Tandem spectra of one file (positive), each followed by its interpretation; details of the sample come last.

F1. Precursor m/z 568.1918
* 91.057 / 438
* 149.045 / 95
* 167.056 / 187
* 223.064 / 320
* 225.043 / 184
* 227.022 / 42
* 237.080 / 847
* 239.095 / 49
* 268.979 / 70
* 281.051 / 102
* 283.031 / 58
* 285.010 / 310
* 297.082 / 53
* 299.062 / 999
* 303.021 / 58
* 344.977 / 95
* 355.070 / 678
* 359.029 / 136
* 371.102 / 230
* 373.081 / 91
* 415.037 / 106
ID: Unknown. Eluted at 715 s.

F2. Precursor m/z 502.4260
* 80.050 / 570 "C5H6N+"
* 81.070 / 116 "C6H9+"
* 84.045 / 208 "C4H6NO+"
* 94.065 / 707 "C6H8N+"
* 95.086 / 143 "C7H11+"
* 107.086 / 118 "C8H11+"
* 109.101 / 102 "C8H13+"
* 119.086 / 165 "C9H11+"
* 121.101 / 138 "C9H13+"
* 135.117 / 126 "C10H15+"
* 143.086 / 209 "C11H11+"
* 145.101 / 210 "C11H13+"
* 161.096 / 261 "C11H13O+"
* 161.133 / 144 "C12H17+"
* 163.112 / 99 "C11H15O+"
* 164.107 / 99 "C10H14NO+"
* 185.133 / 496 "C14H17+"
* 202.159 / 266 "C14H20N+"
* 203.143 / 546 "C14H19O+"
* 220.170 / 999 "C14H22NO+"
* 221.154 / 210 "C14H21O2+"
* 238.180 / 164 "C14H24NO2+"
ID: Ion formula C32H56NO3+; adduct and structure open. Eluted at 714 s.

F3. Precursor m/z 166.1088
* 124.087 / 162 "C6H10N3+ (loss of CH2N2)"
* 125.082 / 999 "C5H9N4+ (loss of C2H3N)"
* 149.082 / 173 "C7H9N4+ (loss of NH3)"
* 166.109 / 318 "C7H12N5+ precursor"
ID: Ion formula C7H12N5+; adduct and structure open. Eluted at 713 s.

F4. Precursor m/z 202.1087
* 79.029 / 73 "C4H3N2+ (loss of C6H9N3)"
* 93.045 / 89 "C5H5N2+ (loss of C5H7N3)"
* 120.056 / 170 "C6H6N3+ (loss of C4H6N2)"
* 121.063 / 49
* 134.071 / 66 "C7H8N3+ (loss of C3H4N2)"
* 161.082 / 999 "C8H9N4+ (loss of C2H3N)"
* 162.090 / 42
* 175.098 / 56 "C9H11N4+ (loss of HCN)"
* 179.093 / 209
* 202.109 / 477 "C10H12N5+ precursor"
ID: Ion formula C10H12N5+; adduct and structure open. Eluted at 709 s.

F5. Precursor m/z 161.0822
* 79.029 / 173 "C4H3N2+ (loss of C4H6N2)"
* 93.045 / 172 "C5H5N2+ (loss of C3H4N2)"
* 119.060 / 41 "C7H7N2+ (loss of CH2N2)"
* 120.056 / 558 "C6H6N3+ (loss of C2H3N)"
* 121.064 / 958 "C6H7N3+•"
* 134.071 / 146 "C7H8N3+ (loss of HCN)"
* 138.066 / 109
* 161.082 / 999 "C8H9N4+ precursor"
ID: Ion formula C8H9N4+; adduct and structure open. Eluted at 724 s.

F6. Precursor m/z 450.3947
* 81.070 / 64 "C6H9+"
* 87.044 / 41 "C4H7O2+"
* 91.055 / 80 "C7H7+"
* 93.070 / 165 "C7H9+"
* 95.086 / 70 "C7H11+"
* 107.086 / 357 "C8H11+"
* 109.102 / 105 "C8H13+"
* 121.101 / 47 "C9H13+"
* 123.117 / 483 "C9H15+"
* 133.101 / 115 "C10H13+"
* 149.098 / 43
* 150.128 / 53 "C10H16N+"
* 151.112 / 164 "C10H15O+"
* 154.123 / 133 "C9H16NO+"
* 166.123 / 62 "C10H16NO+"
* 168.138 / 999 "C10H18NO+"
* 169.123 / 94 "C10H17O2+"
* 186.149 / 939 "C10H20NO2+"
* 186.185 / 51 "C11H24NO+"
* 282.280 / 66 "C18H36NO+ (loss of C10H16O2)"
* 317.338 / 45
* 432.381 / 128
ID: Ion C28H52NO3+, likely [M+H]+ of C28H51NO3; structure open. Eluted at 707 s.

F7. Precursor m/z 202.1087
* 79.029 / 76 "C4H3N2+ (loss of C6H9N3)"
* 93.045 / 83 "C5H5N2+ (loss of C5H7N3)"
* 120.056 / 208 "C6H6N3+ (loss of C4H6N2)"
* 121.064 / 55
* 134.071 / 71 "C7H8N3+ (loss of C3H4N2)"
* 161.082 / 999 "C8H9N4+ (loss of C2H3N)"
* 162.090 / 53
* 175.098 / 51 "C9H11N4+ (loss of HCN)"
* 179.093 / 225
* 202.109 / 475 "C10H12N5+ precursor"
ID: Ion formula C10H12N5+; adduct and structure open. Eluted at 724 s.

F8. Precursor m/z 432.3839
* 81.070 / 81 "C6H9+"
* 83.086 / 41 "C6H11+"
* 91.058 / 44
* 93.070 / 400 "C7H9+"
* 105.070 / 128 "C8H9+"
* 107.086 / 504 "C8H11+"
* 108.081 / 47 "C7H10N+"
* 109.101 / 104 "C8H13+"
* 110.097 / 158 "C7H12N+"
* 121.101 / 50 "C9H13+"
* 123.117 / 94 "C9H15+"
* 125.096 / 150 "C8H13O+"
* 133.101 / 999 "C10H13+"
* 150.128 / 590 "C10H16N+"
* 151.112 / 333 "C10H15O+"
* 168.139 / 644 "C10H18NO+"
* 265.253 / 44 "C18H33O+ (loss of C10H17NO)"
* 282.279 / 143 "C18H36NO+ (loss of C10H14O)"
* 414.373 / 114 "C28H48NO+ (loss of H2O)"
* 432.379 / 88 "C28H50NO2+ precursor"
ID: Ion formula C28H50NO2+; adduct and structure open. Eluted at 702 s.

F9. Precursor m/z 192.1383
* 100.076 / 61 "C5H10NO+ (loss of C7H8)"
* 109.076 / 48
* 110.072 / 64
* 112.087 / 47
* 119.049 / 999 "C8H7O+ (loss of C4H11N)"
* 134.072 / 44
* 149.082 / 49
* 151.098 / 101
* 175.098 / 95
* 192.139 / 862 "C12H18NO+ precursor"
ID: Ion formula C12H18NO+; adduct and structure open. Class: Benzene and substituted derivatives. Eluted at 706 s.

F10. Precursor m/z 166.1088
* 124.087 / 188 "C6H10N3+ (loss of CH2N2)"
* 125.082 / 999 "C5H9N4+ (loss of C2H3N)"
* 149.082 / 175 "C7H9N4+ (loss of NH3)"
* 166.109 / 324 "C7H12N5+ precursor"
ID: Ion formula C7H12N5+; adduct and structure open. Eluted at 707 s.

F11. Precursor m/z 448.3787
* 80.050 / 72 "C5H6N+"
* 81.070 / 188 "C6H9+"
* 93.070 / 67 "C7H9+"
* 95.086 / 98 "C7H11+"
* 107.086 / 72 "C8H11+"
* 109.065 / 368 "C7H9O+"
* 109.102 / 107 "C8H13+"
* 121.101 / 284 "C9H13+"
* 123.117 / 97 "C9H15+"
* 131.086 / 47 "C10H11+"
* 139.112 / 128 "C9H15O+"
* 149.096 / 301 "C10H13O+"
* 154.123 / 490 "C9H16NO+"
* 156.139 / 61 "C9H18NO+"
* 166.123 / 474 "C10H16NO+"
* 167.107 / 140 "C10H15O2+"
* 184.133 / 220 "C10H18NO2+"
* 186.149 / 999 "C10H20NO2+"
* 282.280 / 52 "C18H36NO+ (loss of C10H14O2)"
* 398.342 / 50 "C27H44NO+ (loss of CH6O2)"
* 416.354 / 72 "C27H46NO2+ (loss of CH4O)"
* 448.383 / 293 "C28H50NO3+ precursor"
ID: Ion formula C28H50NO3+; adduct and structure open. Eluted at 701 s.

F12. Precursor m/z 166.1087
* 124.087 / 165 "C6H10N3+ (loss of CH2N2)"
* 125.082 / 999 "C5H9N4+ (loss of C2H3N)"
* 149.082 / 176 "C7H9N4+ (loss of NH3)"
* 166.108 / 297 "C7H12N5+ precursor"
ID: Ion formula C7H12N5+; adduct and structure open. Eluted at 701 s.

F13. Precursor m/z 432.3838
* 81.070 / 207 "C6H9+"
* 93.070 / 999 "C7H9+"
* 95.086 / 111 "C7H11+"
* 98.096 / 216 "C6H12N+"
* 105.070 / 85 "C8H9+"
* 107.086 / 590 "C8H11+"
* 108.081 / 69 "C7H10N+"
* 109.102 / 247 "C8H13+"
* 110.097 / 243 "C7H12N+"
* 119.086 / 53 "C9H11+"
* 121.102 / 152 "C9H13+"
* 123.117 / 117 "C9H15+"
* 125.097 / 157 "C8H13O+"
* 133.101 / 625 "C10H13+"
* 150.128 / 529 "C10H16N+"
* 151.112 / 781 "C10H15O+"
* 165.834 / 56
* 168.138 / 853 "C10H18NO+"
* 246.039 / 54
* 247.243 / 97
* 282.281 / 164
* 414.375 / 62
ID: Ion C28H50NO2+, likely [M+H]+ of C28H49NO2; structure open. Eluted at 716 s.

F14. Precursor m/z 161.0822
* 79.029 / 208 "C4H3N2+ (loss of C4H6N2)"
* 93.045 / 195 "C5H5N2+ (loss of C3H4N2)"
* 120.056 / 593 "C6H6N3+ (loss of C2H3N)"
* 121.064 / 957 "C6H7N3+•"
* 134.071 / 129 "C7H8N3+ (loss of HCN)"
* 138.066 / 110
* 161.082 / 999 "C8H9N4+ precursor"
ID: Ion formula C8H9N4+; adduct and structure open. Eluted at 715 s.

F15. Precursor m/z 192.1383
* 100.076 / 58 "C5H10NO+ (loss of C7H8)"
* 109.076 / 41
* 110.071 / 72
* 112.087 / 43
* 119.049 / 999 "C8H7O+ (loss of C4H11N)"
* 134.071 / 45
* 149.082 / 61
* 151.098 / 88
* 175.098 / 89
* 192.139 / 805 "C12H18NO+ precursor"
ID: Ion formula C12H18NO+; adduct and structure open. Eluted at 714 s.

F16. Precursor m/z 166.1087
* 124.087 / 157 "C6H10N3+ (loss of CH2N2)"
* 125.082 / 999 "C5H9N4+ (loss of C2H3N)"
* 149.082 / 174 "C7H9N4+ (loss of NH3)"
* 166.109 / 320 "C7H12N5+ precursor"
ID: Ion formula C7H12N5+; adduct and structure open. Eluted at 719 s.

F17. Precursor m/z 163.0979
* 81.045 / 378 "C4H5N2+ (loss of C4H6N2)"
* 82.053 / 452
* 95.060 / 102 "C5H7N2+ (loss of C3H4N2)"
* 97.076 / 108 "C5H9N2+ (loss of C3H2N2)"
* 122.071 / 999 "C6H8N3+ (loss of C2H3N)"
* 123.079 / 421 "C6H9N3+•"
* 136.087 / 303 "C7H10N3+ (loss of HCN)"
* 140.082 / 233
* 163.098 / 973 "C8H11N4+ precursor"
ID: Ion formula C8H11N4+; adduct and structure open. Eluted at 721 s.

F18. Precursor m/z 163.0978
* 81.045 / 360 "C4H5N2+ (loss of C4H6N2)"
* 82.053 / 435
* 95.060 / 93 "C5H7N2+ (loss of C3H4N2)"
* 97.076 / 107 "C5H9N2+ (loss of C3H2N2)"
* 122.071 / 999 "C6H8N3+ (loss of C2H3N)"
* 123.079 / 432 "C6H9N3+•"
* 136.087 / 276 "C7H10N3+ (loss of HCN)"
* 140.082 / 252
* 163.098 / 924 "C8H11N4+ precursor"
ID: Ion formula C8H11N4+; adduct and structure open. Eluted at 696 s.

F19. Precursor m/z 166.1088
* 124.087 / 170 "C6H10N3+ (loss of CH2N2)"
* 125.082 / 999 "C5H9N4+ (loss of C2H3N)"
* 149.082 / 172 "C7H9N4+ (loss of NH3)"
* 166.109 / 318 "C7H12N5+ precursor"
ID: Ion formula C7H12N5+; adduct and structure open. Eluted at 694 s.

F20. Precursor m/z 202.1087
* 79.029 / 72 "C4H3N2+ (loss of C6H9N3)"
* 93.045 / 81 "C5H5N2+ (loss of C5H7N3)"
* 120.056 / 197 "C6H6N3+ (loss of C4H6N2)"
* 121.064 / 47
* 134.071 / 66 "C7H8N3+ (loss of C3H4N2)"
* 161.082 / 999 "C8H9N4+ (loss of C2H3N)"
* 175.098 / 43 "C9H11N4+ (loss of HCN)"
* 179.093 / 208
* 202.109 / 449 "C10H12N5+ precursor"
ID: Ion formula C10H12N5+; adduct and structure open. Eluted at 716 s.

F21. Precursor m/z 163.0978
* 81.045 / 387 "C4H5N2+ (loss of C4H6N2)"
* 82.053 / 462
* 95.060 / 103 "C5H7N2+ (loss of C3H4N2)"
* 97.076 / 120 "C5H9N2+ (loss of C3H2N2)"
* 122.071 / 999 "C6H8N3+ (loss of C2H3N)"
* 123.079 / 435 "C6H9N3+•"
* 136.087 / 288 "C7H10N3+ (loss of HCN)"
* 140.082 / 268
* 163.098 / 947 "C8H11N4+ precursor"
ID: Ion formula C8H11N4+; adduct and structure open. Eluted at 703 s.

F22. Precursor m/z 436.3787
* 109.101 / 135 "C8H13+"
* 137.096 / 45 "C9H13O+"
* 154.123 / 927 "C9H16NO+"
* 172.133 / 999 "C9H18NO2+"
* 418.368 / 60
ID: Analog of FA 18:1 amide of gamma-aminobutyric acid; mass difference +68.0626, +C5H8. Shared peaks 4, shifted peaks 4. Ion C27H50NO3+, neutral C27H49NO3. The link is tentative. Eluted at 696 s.

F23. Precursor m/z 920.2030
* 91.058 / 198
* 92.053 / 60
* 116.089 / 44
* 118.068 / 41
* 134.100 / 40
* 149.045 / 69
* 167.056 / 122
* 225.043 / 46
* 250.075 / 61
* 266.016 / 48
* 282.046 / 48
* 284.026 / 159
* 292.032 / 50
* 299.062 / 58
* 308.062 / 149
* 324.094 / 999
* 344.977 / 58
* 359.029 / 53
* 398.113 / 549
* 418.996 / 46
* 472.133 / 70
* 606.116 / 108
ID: No annotation. Eluted at 708 s.

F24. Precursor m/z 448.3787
* 81.070 / 51 "C6H9+"
* 85.065 / 123 "C5H9O+"
* 107.086 / 105 "C8H11+"
* 108.081 / 52 "C7H10N+"
* 121.101 / 88 "C9H13+"
* 125.096 / 41 "C8H13O+"
* 131.086 / 84 "C10H11+"
* 148.112 / 153 "C10H14N+"
* 149.096 / 602 "C10H13O+"
* 166.123 / 999 "C10H16NO+"
* 167.107 / 181 "C10H15O2+"
* 184.133 / 336 "C10H18NO2+"
* 282.279 / 40 "C18H36NO+ (loss of C10H14O2)"
ID: Ion formula C28H50NO3+; adduct and structure open. Eluted at 694 s.

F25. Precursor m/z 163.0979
* 81.045 / 353 "C4H5N2+ (loss of C4H6N2)"
* 82.053 / 397
* 95.060 / 104 "C5H7N2+ (loss of C3H4N2)"
* 97.076 / 111 "C5H9N2+ (loss of C3H2N2)"
* 121.076 / 42 "C7H9N2+ (loss of CH2N2)"
* 122.071 / 967 "C6H8N3+ (loss of C2H3N)"
* 123.079 / 407 "C6H9N3+•"
* 136.087 / 296 "C7H10N3+ (loss of HCN)"
* 140.082 / 226
* 163.098 / 999 "C8H11N4+ precursor"
ID: Ion formula C8H11N4+; adduct and structure open. Eluted at 714 s.

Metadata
Source given for the study: environmental samples
Instrument: Q Exactive
Study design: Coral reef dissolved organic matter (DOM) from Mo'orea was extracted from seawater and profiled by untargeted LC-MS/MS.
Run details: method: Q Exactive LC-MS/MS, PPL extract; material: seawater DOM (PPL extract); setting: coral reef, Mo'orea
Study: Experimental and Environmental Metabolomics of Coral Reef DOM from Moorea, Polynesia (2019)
